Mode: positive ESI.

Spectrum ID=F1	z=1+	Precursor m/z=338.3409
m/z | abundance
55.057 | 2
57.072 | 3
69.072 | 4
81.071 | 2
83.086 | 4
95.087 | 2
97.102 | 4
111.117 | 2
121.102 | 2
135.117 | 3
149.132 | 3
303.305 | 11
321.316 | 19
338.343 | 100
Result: The ion is C22H44NO+. Estimated probability 0.99. tR 278 s.
Peak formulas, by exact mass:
338.343: C22H44NO+ (precursor)
321.316: C22H41O+
303.305: C22H39+
149.132: C11H17+
135.117: C10H15+
121.102: C9H13+
111.117: C8H15+
97.102: C7H13+
83.086: C6H11+

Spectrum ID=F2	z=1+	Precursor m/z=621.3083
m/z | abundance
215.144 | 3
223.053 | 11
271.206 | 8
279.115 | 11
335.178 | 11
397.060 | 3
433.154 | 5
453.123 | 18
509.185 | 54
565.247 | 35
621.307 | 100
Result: Ion C33H51O7P2+, likely [M+H]+ of C33H50O7P2; structure open. Likely class: Benzene and substituted derivatives. Estimated probability 0.95. tR 287 s.
Candidates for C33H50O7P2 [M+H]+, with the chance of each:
CC(C)(C)c1ccc(OP2OCC3(CO2)COP(=O)(Oc2ccc(C(C)(C)C)cc2C(C)(C)C)OC3)c(C(C)(C)C)c1, p=30%
CC(C)(C)c1ccc(OP2(=O)OCC3(CO2)COP(=O)(c2ccc(C(C)(C)C)cc2C(C)(C)C)OC3)c(C(C)(C)C)c1 (in silico), p=4%
not listed, p=66%
Peak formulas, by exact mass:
621.307: C33H51O7P2+ (precursor)
565.247: C29H43O7P2+
509.185: C25H35O7P2+
453.123: C21H27O7P2+
433.154: C19H31O7P2+
397.060: C17H19O7P2+
279.115: C15H20O3P+
271.206: C19H27O+
223.053: C11H12O3P+
215.144: C15H19O+

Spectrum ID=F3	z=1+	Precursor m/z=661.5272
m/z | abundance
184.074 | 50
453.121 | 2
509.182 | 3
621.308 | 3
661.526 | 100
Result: Lipid: SM 31:1;O2 (C36H73N2O6P, [M+H]+). tR 295 s.
Peak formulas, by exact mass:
661.526: C36H74N2O6P+ (precursor)
184.074: C5H15NO4P+

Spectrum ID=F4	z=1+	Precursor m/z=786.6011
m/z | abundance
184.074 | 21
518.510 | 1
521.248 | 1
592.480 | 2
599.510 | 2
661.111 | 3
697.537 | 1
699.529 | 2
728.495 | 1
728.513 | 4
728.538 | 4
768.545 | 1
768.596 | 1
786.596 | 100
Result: PC 36:2, C44H84NO8P, [M+H]+; phosphatidylcholine by its class-specific fragments. tR 315 s.
Peak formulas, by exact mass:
786.596: C44H85NO8P+ (precursor)
728.538: C41H77O8P+•
699.529: C40H76O7P+
697.537: C44H74O4P+
184.074: C5H15NO4P+

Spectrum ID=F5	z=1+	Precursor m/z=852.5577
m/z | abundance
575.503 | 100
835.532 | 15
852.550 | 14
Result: Ion C43H83NO13P+, likely [M+NH4]+ of C43H79O13P; structure open. Likely class: Glycerophospholipids. Estimated probability 0.97. tR 316 s.
Peak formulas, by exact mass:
835.532: C43H80O13P+
575.503: C37H67O4+

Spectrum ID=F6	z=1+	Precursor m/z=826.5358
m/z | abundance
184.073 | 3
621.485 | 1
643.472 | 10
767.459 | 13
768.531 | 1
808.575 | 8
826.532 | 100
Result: Ion C46H78NNaO8P+, likely [M+Na]+ of C46H78NO8P; structure open. Likely class: Glycerophospholipids. Estimated probability 0.99. tR 342 s.
Peak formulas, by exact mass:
826.532: C46H78NNaO8P+ (precursor)
767.459: C43H69NaO8P+

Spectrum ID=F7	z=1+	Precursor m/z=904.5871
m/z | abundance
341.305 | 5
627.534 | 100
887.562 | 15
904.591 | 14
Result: Ion C47H87NO13P+, likely [M+NH4]+ of C47H83O13P; structure open. Likely class: Glycerophospholipids. Estimated probability 0.99. tR 355 s.
Peak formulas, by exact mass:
904.591: C47H87NO13P+ (precursor)
887.562: C47H84O13P+
627.534: C41H71O4+
341.305: C21H41O3+

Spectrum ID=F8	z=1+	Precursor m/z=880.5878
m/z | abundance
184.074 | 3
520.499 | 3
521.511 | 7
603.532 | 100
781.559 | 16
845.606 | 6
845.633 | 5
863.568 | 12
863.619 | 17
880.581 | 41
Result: [M+NH4]+ of PI 36:2, C45H83O13P (rule-based lipid annotation). tR 357 s.
Peak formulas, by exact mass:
863.568: C45H84O13P+
781.559: C41H82O11P+
603.532: C39H71O4+

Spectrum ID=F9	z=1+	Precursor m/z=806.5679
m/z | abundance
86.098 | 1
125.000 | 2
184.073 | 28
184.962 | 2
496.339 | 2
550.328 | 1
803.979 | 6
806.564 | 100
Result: PC 38:6, C46H80NO8P, [M+H]+; phosphatidylcholine by its class-specific fragments. tR 374 s.
Peak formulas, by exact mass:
806.564: C46H81NO8P+ (precursor)
496.339: C24H51NO7P+
184.073: C5H15NO4P+
125.000: C2H6O4P+

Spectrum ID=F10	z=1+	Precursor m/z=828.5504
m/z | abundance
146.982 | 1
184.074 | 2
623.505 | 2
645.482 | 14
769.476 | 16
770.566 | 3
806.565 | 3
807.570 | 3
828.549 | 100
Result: Ion C46H80NNaO8P+, likely [M+Na]+ of C46H80NO8P; structure open. Likely class: Glycerophospholipids. Estimated probability 0.92. tR 377 s.
Peak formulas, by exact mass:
828.549: C46H80NNaO8P+ (precursor)
769.476: C43H71NaO8P+

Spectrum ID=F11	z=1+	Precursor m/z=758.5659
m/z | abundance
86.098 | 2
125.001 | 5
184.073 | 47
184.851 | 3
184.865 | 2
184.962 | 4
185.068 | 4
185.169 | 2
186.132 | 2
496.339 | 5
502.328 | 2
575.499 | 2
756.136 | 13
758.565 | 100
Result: phosphatidylcholine; PC 34:2; C42H80NO8P; [M+H]+. Sum composition; the individual chains are not resolved. tR 382 s.
Peak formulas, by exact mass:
758.565: C42H81NO8P+ (precursor)
496.339: C24H51NO7P+
184.073: C5H15NO4P+
125.001: C2H6O4P+

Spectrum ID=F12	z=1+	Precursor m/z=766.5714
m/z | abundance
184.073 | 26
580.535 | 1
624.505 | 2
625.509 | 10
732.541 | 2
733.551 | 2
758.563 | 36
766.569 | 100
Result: Lipid: PC O-36:5 (C44H80NO7P, [M+H]+). tR 385 s.
Peak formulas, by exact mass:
766.569: C44H81NO7P+ (precursor)
184.073: C5H15NO4P+

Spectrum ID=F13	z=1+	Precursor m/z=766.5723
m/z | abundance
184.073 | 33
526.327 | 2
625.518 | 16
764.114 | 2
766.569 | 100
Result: Level 3: PC O-36:5 | C44H80NO7P | [M+H]+. tR 405 s.
Peak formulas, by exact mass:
766.569: C44H81NO7P+ (precursor)
526.327: C28H49NO6P+
184.073: C5H15NO4P+

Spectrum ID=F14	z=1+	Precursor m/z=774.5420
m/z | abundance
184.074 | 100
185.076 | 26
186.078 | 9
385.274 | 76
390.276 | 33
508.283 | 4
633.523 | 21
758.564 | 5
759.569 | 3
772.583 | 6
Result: The ion is C45H77NO7P+. Likely class: Glycerophospholipids. Estimated probability 0.99. tR 407 s.
Peak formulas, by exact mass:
508.283: C27H43NO6P+
390.276: C20H41NO4P+
184.074: C5H15NO4P+

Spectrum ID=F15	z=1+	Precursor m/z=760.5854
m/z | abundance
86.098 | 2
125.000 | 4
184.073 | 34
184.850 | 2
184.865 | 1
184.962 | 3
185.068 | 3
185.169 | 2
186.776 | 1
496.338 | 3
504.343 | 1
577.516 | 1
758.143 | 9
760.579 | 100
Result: Fragments are those of a phosphatidylcholine. Mass fits PC 34:1, C42H82NO8P, as [M+H]+. tR 410 s.
Peak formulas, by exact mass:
760.579: C42H83NO8P+ (precursor)
496.338: C24H51NO7P+
184.073: C5H15NO4P+
125.000: C2H6O4P+

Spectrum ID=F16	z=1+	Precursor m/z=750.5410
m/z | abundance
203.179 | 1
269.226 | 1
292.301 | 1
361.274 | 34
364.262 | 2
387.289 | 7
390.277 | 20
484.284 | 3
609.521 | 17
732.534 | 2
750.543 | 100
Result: Ion C43H77NO7P+, likely [M+H]+ of C43H76NO7P; structure open. Likely class: Glycerophospholipids. Estimated probability 0.99. tR 414 s.
Peak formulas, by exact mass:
750.543: C43H77NO7P+ (precursor)
732.534: C43H75NO6P+
484.284: C25H43NO6P+
390.277: C20H41NO4P+
387.289: C25H39O3+
361.274: C23H37O3+

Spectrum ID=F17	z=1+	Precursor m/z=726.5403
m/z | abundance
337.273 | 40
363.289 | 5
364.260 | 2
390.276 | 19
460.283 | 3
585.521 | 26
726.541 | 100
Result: [M+H]+ of PE O-36:4, C41H76NO7P. Estimated probability 0.99. tR 417 s.
Peak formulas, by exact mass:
726.541: C41H77NO7P+ (precursor)
585.521: C39H69O3+
460.283: C23H43NO6P+
390.276: C20H41NO4P+
364.260: C18H39NO4P+
363.289: C23H39O3+
337.273: C21H37O3+

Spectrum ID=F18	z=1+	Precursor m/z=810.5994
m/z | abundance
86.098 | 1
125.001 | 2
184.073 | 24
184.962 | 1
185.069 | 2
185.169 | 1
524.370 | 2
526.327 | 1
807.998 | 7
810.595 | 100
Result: PC 38:4, C46H84NO8P, [M+H]+; phosphatidylcholine by its class-specific fragments. tR 418 s.
Peak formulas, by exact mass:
810.595: C46H85NO8P+ (precursor)
524.370: C26H55NO7P+
184.073: C5H15NO4P+
125.001: C2H6O4P+

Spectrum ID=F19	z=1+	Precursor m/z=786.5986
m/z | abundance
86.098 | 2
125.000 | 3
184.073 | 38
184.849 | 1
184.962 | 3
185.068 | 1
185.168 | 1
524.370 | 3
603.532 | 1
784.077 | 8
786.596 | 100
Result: Lipid: PC 36:2 (C44H84NO8P, [M+H]+). tR 419 s.
Peak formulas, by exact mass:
786.596: C44H85NO8P+ (precursor)
524.370: C26H55NO7P+
184.073: C5H15NO4P+
125.000: C2H6O4P+

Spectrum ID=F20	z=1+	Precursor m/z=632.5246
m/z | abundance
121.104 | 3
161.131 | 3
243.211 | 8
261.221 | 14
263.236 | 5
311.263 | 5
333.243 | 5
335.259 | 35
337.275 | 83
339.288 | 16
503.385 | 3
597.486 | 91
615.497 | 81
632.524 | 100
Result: Level 3: DG 18:2_18:3 | C39H66O5 | [M+NH4]+. tR 424 s.
Peak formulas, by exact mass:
632.524: C39H70NO5+ (precursor)
615.497: C39H67O5+
597.486: C39H65O4+
339.288: C21H39O3+
337.275: C21H37O3+
335.259: C21H35O3+
333.243: C21H33O3+
263.236: C18H31O+
261.221: C18H29O+
243.211: C18H27+

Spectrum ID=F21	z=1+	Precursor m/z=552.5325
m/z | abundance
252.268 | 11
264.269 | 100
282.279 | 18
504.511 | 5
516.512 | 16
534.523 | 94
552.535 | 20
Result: Fragments are those of a ceramide. Mass fits Cer 18:1;O2/17:0, C35H69NO3, as [M+H]+. tR 430 s.
Peak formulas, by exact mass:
552.535: C35H70NO3+ (precursor)
534.523: C35H68NO2+
516.512: C35H66NO+
282.279: C18H36NO+
264.269: C18H34N+
252.268: C17H34N+

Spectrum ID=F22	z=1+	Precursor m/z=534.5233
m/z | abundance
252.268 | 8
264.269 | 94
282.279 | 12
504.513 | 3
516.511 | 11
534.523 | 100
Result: The ion is C35H68NO2+. Estimated probability 1.00. tR 432 s.
Peak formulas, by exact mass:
534.523: C35H68NO2+ (precursor)
516.511: C35H66NO+
282.279: C18H36NO+
264.269: C18H34N+
252.268: C17H34N+

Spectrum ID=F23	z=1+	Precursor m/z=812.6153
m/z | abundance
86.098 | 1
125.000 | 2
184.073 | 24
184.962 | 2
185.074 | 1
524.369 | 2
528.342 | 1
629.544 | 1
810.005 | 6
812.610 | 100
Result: PC 38:3, C46H86NO8P, [M+H]+; phosphatidylcholine by its class-specific fragments. Sum composition; the individual chains are not resolved. tR 435 s.
Peak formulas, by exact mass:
812.610: C46H87NO8P+ (precursor)
524.369: C26H55NO7P+
184.073: C5H15NO4P+
125.000: C2H6O4P+

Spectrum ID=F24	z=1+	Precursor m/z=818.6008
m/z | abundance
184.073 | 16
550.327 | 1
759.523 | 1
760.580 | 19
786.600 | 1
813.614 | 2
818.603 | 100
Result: [M+H]+ of PC O-40:7, C48H84NO7P (rule-based lipid annotation). tR 436 s.
Peak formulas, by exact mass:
818.603: C48H85NO7P+ (precursor)
760.580: C46H81O6P+•
184.073: C5H15NO4P+

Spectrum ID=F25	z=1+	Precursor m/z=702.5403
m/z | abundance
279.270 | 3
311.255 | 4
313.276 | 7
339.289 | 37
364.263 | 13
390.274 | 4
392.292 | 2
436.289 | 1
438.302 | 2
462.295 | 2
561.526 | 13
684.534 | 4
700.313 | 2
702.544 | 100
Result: Ion C39H77NO7P+, likely [M+H]+ of C39H76NO7P; structure open. Likely class: Glycerophospholipids. Estimated probability 1.00. tR 437 s.
Peak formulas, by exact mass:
702.544: C39H77NO7P+ (precursor)
684.534: C39H75NO6P+
561.526: C37H69O3+
392.292: C20H43NO4P+
339.289: C21H39O3+
313.276: C19H37O3+
279.270: C19H35O+

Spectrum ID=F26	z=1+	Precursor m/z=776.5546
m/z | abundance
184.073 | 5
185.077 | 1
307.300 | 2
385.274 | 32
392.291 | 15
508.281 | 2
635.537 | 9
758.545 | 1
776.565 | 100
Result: The ion is C45H79NO7P+. Likely class: Glycerophospholipids. Estimated probability 1.00. tR 437 s.
Peak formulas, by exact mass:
776.565: C45H79NO7P+ (precursor)
508.281: C27H43NO6P+
392.291: C20H43NO4P+
307.300: C21H39O+
184.073: C5H15NO4P+

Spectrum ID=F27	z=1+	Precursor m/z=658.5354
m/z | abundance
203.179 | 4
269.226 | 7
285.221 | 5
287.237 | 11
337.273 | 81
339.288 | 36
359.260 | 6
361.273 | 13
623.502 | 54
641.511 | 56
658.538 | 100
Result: Lipid: DG 38:6 (C41H68O5, [M+NH4]+). Only the total of carbons and double bonds is known. tR 440 s.
Peak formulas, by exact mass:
658.538: C41H72NO5+ (precursor)
641.511: C41H69O5+
623.502: C41H67O4+
361.273: C23H37O3+
359.260: C23H35O3+
339.288: C21H39O3+
337.273: C21H37O3+
287.237: C20H31O+
285.221: C20H29O+
269.226: C20H29+
203.179: C15H23+

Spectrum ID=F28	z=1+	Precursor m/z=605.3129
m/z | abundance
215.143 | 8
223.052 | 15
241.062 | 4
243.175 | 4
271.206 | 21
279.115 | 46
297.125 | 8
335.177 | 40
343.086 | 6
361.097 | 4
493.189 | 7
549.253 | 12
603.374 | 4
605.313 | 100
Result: C33H50O6P2, [M+H]+: Bis (2,4-di-tert-butylphenyl) pentaerythritol diphosphite or an isomer (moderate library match). C(C)(C)(C)c1ccc(OP2OCC3(COP(Oc4ccc(C(C)(C)C)cc4C(C)(C)C)OC3)CO2)c(C(C)(C)C)c1. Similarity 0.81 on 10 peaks. tR 442 s.
Peak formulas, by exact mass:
605.313: C33H51O6P2+ (precursor)
335.177: C19H28O3P+
279.115: C15H20O3P+
271.206: C19H27O+
243.175: C17H23O+
223.052: C11H12O3P+
215.143: C15H19O+

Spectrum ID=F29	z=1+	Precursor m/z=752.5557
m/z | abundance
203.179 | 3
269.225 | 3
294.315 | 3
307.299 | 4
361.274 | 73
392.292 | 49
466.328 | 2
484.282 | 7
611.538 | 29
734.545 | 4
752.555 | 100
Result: [M+H]+ of PE O-38:5, C43H78NO7P. Estimated probability 0.99. tR 442 s.
Peak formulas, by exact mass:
752.555: C43H79NO7P+ (precursor)
734.545: C43H77NO6P+
611.538: C41H71O3+
484.282: C25H43NO6P+
392.292: C20H43NO4P+
361.274: C23H37O3+
307.299: C21H39O+
294.315: C20H40N+

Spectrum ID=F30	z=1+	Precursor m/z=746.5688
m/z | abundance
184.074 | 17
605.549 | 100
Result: The ion is C41H81NO8P+. Likely class: Glycerophospholipids. Estimated probability 1.00. tR 450 s.
Peak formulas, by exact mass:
605.549: C39H73O4+
184.074: C5H15NO4P+

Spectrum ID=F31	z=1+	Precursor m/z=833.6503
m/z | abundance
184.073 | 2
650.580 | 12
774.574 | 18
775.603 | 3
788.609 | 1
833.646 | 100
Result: [M+Na]+ of SM 42:3;O2, C47H91N2O6P. Estimated probability 0.95. tR 450 s.
Peak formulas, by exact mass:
833.646: C47H91N2NaO6P+ (precursor)
775.603: C45H85NaO6P+
774.574: C44H82NNaO6P+

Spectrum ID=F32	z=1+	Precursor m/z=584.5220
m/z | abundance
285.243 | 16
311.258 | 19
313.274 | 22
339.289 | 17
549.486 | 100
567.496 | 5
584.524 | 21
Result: Fragments are those of a diacylglycerol. Mass fits DG 32:1, C35H66O5, as [M+NH4]+. tR 452 s.
Peak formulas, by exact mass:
584.524: C35H70NO5+ (precursor)
567.496: C35H67O5+
549.486: C35H65O4+
339.289: C21H39O3+
313.274: C19H37O3+
311.258: C19H35O3+
285.243: C17H33O3+

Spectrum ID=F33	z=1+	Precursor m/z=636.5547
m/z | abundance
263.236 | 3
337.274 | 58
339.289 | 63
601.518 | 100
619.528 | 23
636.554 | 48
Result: Fragments are those of a diacylglycerol. Mass fits DG 18:1_18:2, C39H70O5, as [M+NH4]+. tR 465 s.
Peak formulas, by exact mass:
636.554: C39H74NO5+ (precursor)
619.528: C39H71O5+
601.518: C39H69O4+
339.289: C21H39O3+
337.274: C21H37O3+

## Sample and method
Organism or sample type: Homo sapiens
Sample: clinical group: stopped therapy within 6 months due to arthralgia; treatment: aromatase inhibitor therapy; time: 3 months; material: serum; method: positive mode
Data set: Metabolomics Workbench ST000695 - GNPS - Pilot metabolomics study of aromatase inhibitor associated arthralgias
